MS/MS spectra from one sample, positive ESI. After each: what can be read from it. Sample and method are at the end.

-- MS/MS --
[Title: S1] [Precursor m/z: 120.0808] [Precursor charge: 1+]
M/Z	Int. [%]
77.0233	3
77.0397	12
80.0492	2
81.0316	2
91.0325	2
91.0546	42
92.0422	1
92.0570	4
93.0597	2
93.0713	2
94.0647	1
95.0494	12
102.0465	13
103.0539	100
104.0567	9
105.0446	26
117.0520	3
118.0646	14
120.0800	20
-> The ion is C8H10N+. Elutes at 0.4 min.
Peak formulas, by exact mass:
  m/z 91.0546 C7H7+ loss of CH3N
  m/z 102.0465 C8H6+•
  m/z 103.0539 C8H7+ loss of NH3
  m/z 120.0800 C8H10N+ precursor

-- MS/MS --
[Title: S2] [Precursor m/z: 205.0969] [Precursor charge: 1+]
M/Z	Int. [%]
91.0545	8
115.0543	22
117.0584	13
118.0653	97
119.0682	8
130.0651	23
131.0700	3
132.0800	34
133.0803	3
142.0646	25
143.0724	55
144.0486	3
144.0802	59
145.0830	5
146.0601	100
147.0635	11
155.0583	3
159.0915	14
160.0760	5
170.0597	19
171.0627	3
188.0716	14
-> [M+H]+, C11H12N2O2, NC(Cc1c[nH]c2ccccc12)C(=O)O, Tryptophan [level 2]. (Organoheterocyclic compounds > Indoles and derivatives). Elutes at 0.8 min.
Peak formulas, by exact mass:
  m/z 91.0545 C7H7+ loss of C4H6N2O2
  m/z 115.0543 C9H7+ loss of C2H6N2O2
  m/z 118.0653 C8H8N+ loss of C3H5NO2
  m/z 130.0651 C9H8N+ indolylmethyl (quinolinium)
  m/z 132.0800 C9H10N+ loss of C2H3NO2
  m/z 142.0646 C10H8N+ loss of CH5NO2
  m/z 143.0724 C10H9N+•
  m/z 144.0802 C10H10N+ loss of CH3NO2
  m/z 146.0601 C9H8NO+ loss of C2H5NO
  m/z 159.0915 C10H11N2+ tryptophan immonium
  m/z 170.0597 C11H8NO+ loss of H2O + NH3
  m/z 188.0716 C11H10NO2+ loss of NH3

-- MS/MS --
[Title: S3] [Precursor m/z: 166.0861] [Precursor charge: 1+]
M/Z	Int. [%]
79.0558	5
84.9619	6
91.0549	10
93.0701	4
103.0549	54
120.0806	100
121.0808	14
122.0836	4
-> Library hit: Phenylalanine; C9H11NO2; [M+H]+; NC(Cc1ccccc1)C(=O)O. Elutes at 1.4 min.
Peak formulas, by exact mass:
  m/z 91.0549 C7H7+ benzyl/tropylium
  m/z 93.0701 C7H9+ loss of C2H3NO2
  m/z 103.0549 C8H7+ loss of CH5NO2
  m/z 120.0806 C8H10N+ phenylalanine immonium

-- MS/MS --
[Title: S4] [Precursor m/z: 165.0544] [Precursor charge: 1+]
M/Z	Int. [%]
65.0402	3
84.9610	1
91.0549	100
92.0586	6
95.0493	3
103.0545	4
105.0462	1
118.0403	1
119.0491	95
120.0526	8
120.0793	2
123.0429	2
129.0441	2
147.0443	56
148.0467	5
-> The ion is C9H9O3+. Class: Cinnamic acids and derivatives. Elutes at 3.2 min.
Peak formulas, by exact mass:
  m/z 91.0549 C7H7+ loss of C2H2O3
  m/z 103.0545 C8H7+ loss of CH2O3
  m/z 119.0491 C8H7O+ loss of CH2O2
  m/z 147.0443 C9H7O2+ loss of H2O

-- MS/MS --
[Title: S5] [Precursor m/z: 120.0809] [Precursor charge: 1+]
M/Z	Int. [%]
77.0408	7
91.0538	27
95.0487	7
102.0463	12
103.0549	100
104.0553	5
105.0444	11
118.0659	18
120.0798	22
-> The ion is C8H10N+. Elutes at 3.4 min.
Peak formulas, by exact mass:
  m/z 91.0538 C7H7+ loss of CH3N
  m/z 102.0463 C8H6+•
  m/z 103.0549 C8H7+ loss of NH3
  m/z 120.0798 C8H10N+ precursor

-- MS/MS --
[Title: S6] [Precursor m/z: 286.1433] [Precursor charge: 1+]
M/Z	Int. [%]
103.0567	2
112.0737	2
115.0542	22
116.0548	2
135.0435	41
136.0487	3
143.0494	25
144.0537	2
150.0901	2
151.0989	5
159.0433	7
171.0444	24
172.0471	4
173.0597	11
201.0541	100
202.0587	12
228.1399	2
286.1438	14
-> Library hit: Piperine; C17H19NO3; [M+H]+; C1CCCCN1C(=O)C=CC=Cc1ccc2c(c1)OCO2. Elutes at 6.0 min.
Peak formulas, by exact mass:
  m/z 115.0542 C9H7+ loss of C8H13NO3
  m/z 135.0435 C8H7O2+ loss of C9H13NO
  m/z 143.0494 C10H7O+ loss of C7H13NO2
  m/z 159.0433 C10H7O2+ loss of C7H13NO
  m/z 171.0444 C11H7O2+ loss of C6H13NO
  m/z 173.0597 C11H9O2+ loss of C6H11NO
  m/z 201.0541 C12H9O3+ loss of C5H11N
  m/z 286.1438 C17H20NO3+ precursor

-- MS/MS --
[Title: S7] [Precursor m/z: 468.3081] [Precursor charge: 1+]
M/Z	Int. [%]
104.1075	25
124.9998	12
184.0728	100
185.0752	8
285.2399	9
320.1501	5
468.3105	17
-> Level 3: LPC 14:0 | C22H46NO7P | [M+H]+. Elutes at 6.4 min.
Peak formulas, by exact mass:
  m/z 104.1075 C5H14NO+
  m/z 124.9998 C2H6O4P+
  m/z 184.0728 C5H15NO4P+
  m/z 468.3105 C22H47NO7P+ precursor

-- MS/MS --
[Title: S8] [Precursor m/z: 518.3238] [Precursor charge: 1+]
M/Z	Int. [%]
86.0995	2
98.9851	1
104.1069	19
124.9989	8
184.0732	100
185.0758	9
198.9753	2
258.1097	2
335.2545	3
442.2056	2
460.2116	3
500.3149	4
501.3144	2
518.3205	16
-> lysophosphatidylcholine; LPC 18:3; C26H48NO7P; [M+H]+. Elutes at 6.5 min.
Peak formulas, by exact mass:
  m/z 104.1069 C5H14NO+
  m/z 124.9989 C2H6O4P+
  m/z 184.0732 C5H15NO4P+
  m/z 500.3149 C26H47NO6P+ loss of H2O
  m/z 518.3205 C26H49NO7P+ precursor

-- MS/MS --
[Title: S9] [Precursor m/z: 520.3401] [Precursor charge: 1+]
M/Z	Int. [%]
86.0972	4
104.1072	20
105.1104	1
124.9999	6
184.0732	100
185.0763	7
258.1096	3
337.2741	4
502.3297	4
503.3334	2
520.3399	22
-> Level 3: LPC 18:2 | C26H50NO7P | [M+H]+. Elutes at 6.8 min.
Peak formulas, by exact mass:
  m/z 104.1072 C5H14NO+
  m/z 124.9999 C2H6O4P+
  m/z 184.0732 C5H15NO4P+
  m/z 502.3297 C26H49NO6P+ loss of H2O
  m/z 520.3399 C26H51NO7P+ precursor

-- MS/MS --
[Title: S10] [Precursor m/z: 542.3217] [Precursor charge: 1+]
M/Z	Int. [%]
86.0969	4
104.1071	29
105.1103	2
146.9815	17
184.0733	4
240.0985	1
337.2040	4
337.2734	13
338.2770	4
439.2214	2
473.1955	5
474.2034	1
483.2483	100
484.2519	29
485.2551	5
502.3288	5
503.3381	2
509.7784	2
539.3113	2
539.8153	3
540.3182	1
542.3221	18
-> Likely formula C26H50NO7P ([M+Na]+, ion C26H50NNaO7P+). Class: Glycerophospholipids. Elutes at 6.8 min.
Peak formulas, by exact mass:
  m/z 104.1071 C5H14NO+
  m/z 146.9815 C2H5NaO4P+
  m/z 337.2734 C21H37O3+
  m/z 483.2483 C23H41NaO7P+ loss of C3H9N

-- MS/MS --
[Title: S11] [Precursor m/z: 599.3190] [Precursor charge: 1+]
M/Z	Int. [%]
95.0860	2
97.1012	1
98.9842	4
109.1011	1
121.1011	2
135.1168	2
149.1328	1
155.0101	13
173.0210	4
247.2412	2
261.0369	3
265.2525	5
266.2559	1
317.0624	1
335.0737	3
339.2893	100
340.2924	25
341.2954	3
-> Likely formula C27H51O12P ([M+H]+, ion C27H52O12P+). Class: Glycerophospholipids. Elutes at 6.9 min.
Peak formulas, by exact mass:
  m/z 98.9842 H4O4P+
  m/z 155.0101 C3H8O5P+
  m/z 265.2525 C18H33O+
  m/z 339.2893 C21H39O3+

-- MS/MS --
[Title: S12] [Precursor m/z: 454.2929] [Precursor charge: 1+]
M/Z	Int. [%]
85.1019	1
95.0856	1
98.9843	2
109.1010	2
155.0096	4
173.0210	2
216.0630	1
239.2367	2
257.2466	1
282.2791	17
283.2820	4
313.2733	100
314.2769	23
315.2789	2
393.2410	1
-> LPE 16:0, C21H44NO7P, [M+H]+; lysophosphatidylethanolamine by its class-specific fragments. Elutes at 7.0 min.
Peak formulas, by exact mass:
  m/z 155.0096 C3H8O5P+
  m/z 282.2791 C18H36NO+ loss of C3H9O6P
  m/z 313.2733 C19H37O3+ loss of C2H8NO4P

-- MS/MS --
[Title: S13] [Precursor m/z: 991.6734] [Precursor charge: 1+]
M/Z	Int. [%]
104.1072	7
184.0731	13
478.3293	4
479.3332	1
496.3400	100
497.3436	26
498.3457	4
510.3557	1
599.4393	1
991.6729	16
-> The ion is C48H101N2O14P2+. Class: Glycerophospholipids. Elutes at 7.0 min.
Peak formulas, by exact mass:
  m/z 104.1072 C5H14NO+
  m/z 184.0731 C5H15NO4P+
  m/z 478.3293 C24H49NO6P+
  m/z 991.6729 C48H101N2O14P2+ precursor

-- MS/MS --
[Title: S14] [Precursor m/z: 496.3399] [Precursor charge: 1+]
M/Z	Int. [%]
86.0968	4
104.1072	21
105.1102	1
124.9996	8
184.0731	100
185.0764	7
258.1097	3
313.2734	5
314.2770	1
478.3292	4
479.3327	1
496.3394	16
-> [M+H]+ of LPC 16:0, C24H50NO7P (rule-based lipid annotation). Elutes at 7.0 min.
Peak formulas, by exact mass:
  m/z 86.0968 C5H12N+
  m/z 104.1072 C5H14NO+
  m/z 124.9996 C2H6O4P+
  m/z 184.0731 C5H15NO4P+
  m/z 313.2734 C19H37O3+ loss of C5H14NO4P
  m/z 478.3292 C24H49NO6P+ loss of H2O
  m/z 496.3394 C24H51NO7P+ precursor

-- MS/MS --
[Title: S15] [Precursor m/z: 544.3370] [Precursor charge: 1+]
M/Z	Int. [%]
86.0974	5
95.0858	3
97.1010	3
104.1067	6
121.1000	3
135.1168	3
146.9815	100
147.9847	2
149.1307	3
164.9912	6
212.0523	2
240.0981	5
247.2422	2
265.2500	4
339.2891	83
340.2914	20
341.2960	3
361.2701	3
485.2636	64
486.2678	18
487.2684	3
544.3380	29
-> Likely formula C26H52NO7P ([M+Na]+, ion C26H52NNaO7P+). Class: Glycerophospholipids. Elutes at 7.1 min.
Peak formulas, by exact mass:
  m/z 86.0974 C5H12N+
  m/z 104.1067 C5H14NO+
  m/z 146.9815 C2H5NaO4P+
  m/z 265.2500 C16H34NaO+
  m/z 339.2891 C21H39O3+
  m/z 485.2636 C23H43NaO7P+ loss of C3H9N
  m/z 544.3380 C26H52NNaO7P+ precursor

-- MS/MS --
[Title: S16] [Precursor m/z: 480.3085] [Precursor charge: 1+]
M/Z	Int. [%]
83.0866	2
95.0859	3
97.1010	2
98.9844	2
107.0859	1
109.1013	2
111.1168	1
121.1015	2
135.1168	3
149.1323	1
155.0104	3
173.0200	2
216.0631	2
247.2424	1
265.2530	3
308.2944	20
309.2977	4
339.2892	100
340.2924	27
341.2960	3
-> [M+H]+ of LPE 18:1, C23H46NO7P (rule-based lipid annotation). Double-bond position and branching are not determined. Elutes at 7.1 min.
Peak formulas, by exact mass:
  m/z 308.2944 C20H38NO+ loss of C3H9O6P
  m/z 339.2892 C21H39O3+ loss of C2H8NO4P

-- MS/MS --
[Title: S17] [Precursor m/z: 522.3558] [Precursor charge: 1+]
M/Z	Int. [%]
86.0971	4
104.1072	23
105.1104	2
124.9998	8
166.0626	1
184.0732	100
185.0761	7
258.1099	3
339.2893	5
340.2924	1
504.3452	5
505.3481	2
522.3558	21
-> [M+H]+ of LPC 18:1, C26H52NO7P (rule-based lipid annotation). Elutes at 7.2 min.
Peak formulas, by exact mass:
  m/z 86.0971 C5H12N+
  m/z 104.1072 C5H14NO+
  m/z 124.9998 C2H6O4P+
  m/z 184.0732 C5H15NO4P+
  m/z 339.2893 C21H39O3+ loss of C5H14NO4P
  m/z 504.3452 C26H51NO6P+ loss of H2O
  m/z 522.3558 C26H53NO7P+ precursor

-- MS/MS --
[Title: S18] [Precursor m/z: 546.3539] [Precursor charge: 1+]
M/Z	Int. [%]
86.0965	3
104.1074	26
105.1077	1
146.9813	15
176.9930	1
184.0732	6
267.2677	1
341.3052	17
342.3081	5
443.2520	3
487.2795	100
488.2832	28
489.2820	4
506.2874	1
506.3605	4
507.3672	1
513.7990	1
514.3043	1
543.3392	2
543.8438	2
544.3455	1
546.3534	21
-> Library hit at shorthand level: LPC 18:0 | C26H54NO7P | [M+Na]+. Elutes at 7.6 min.
Peak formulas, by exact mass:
  m/z 86.0965 C5H12N+
  m/z 104.1074 C5H14NO+
  m/z 146.9813 C2H5NaO4P+
  m/z 341.3052 C21H41O3+
  m/z 487.2795 C23H45NaO7P+ loss of C3H9N
  m/z 546.3534 C26H54NNaO7P+ precursor

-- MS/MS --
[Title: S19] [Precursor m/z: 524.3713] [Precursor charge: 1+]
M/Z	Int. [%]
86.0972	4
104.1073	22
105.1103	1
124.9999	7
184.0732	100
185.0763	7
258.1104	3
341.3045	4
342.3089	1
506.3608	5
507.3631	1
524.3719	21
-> lysophosphatidylcholine; LPC 18:0; C26H54NO7P; [M+H]+. Elutes at 7.7 min.
Peak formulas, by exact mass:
  m/z 104.1073 C5H14NO+
  m/z 124.9999 C2H6O4P+
  m/z 184.0732 C5H15NO4P+
  m/z 341.3045 C21H41O3+ loss of C5H14NO4P
  m/z 506.3608 C26H53NO6P+ loss of H2O
  m/z 524.3719 C26H55NO7P+ precursor

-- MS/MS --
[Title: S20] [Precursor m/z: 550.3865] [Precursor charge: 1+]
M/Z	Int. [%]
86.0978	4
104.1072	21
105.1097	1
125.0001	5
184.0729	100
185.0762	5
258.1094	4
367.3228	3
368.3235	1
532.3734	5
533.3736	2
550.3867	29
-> lysophosphatidylcholine; LPC 20:1; C28H56NO7P; [M+H]+. Elutes at 7.8 min.
Peak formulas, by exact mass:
  m/z 104.1072 C5H14NO+
  m/z 125.0001 C2H6O4P+
  m/z 184.0729 C5H15NO4P+
  m/z 258.1094 C8H21NO6P+
  m/z 550.3867 C28H57NO7P+ precursor

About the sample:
Source given for the study: food metagenome
Mass spectrometer: maXis
Preparation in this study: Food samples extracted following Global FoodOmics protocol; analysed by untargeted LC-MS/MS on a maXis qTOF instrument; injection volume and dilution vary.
Material: peanut
Method: dilution 5x
Title: GFOP - subsets - Qemistree
Repository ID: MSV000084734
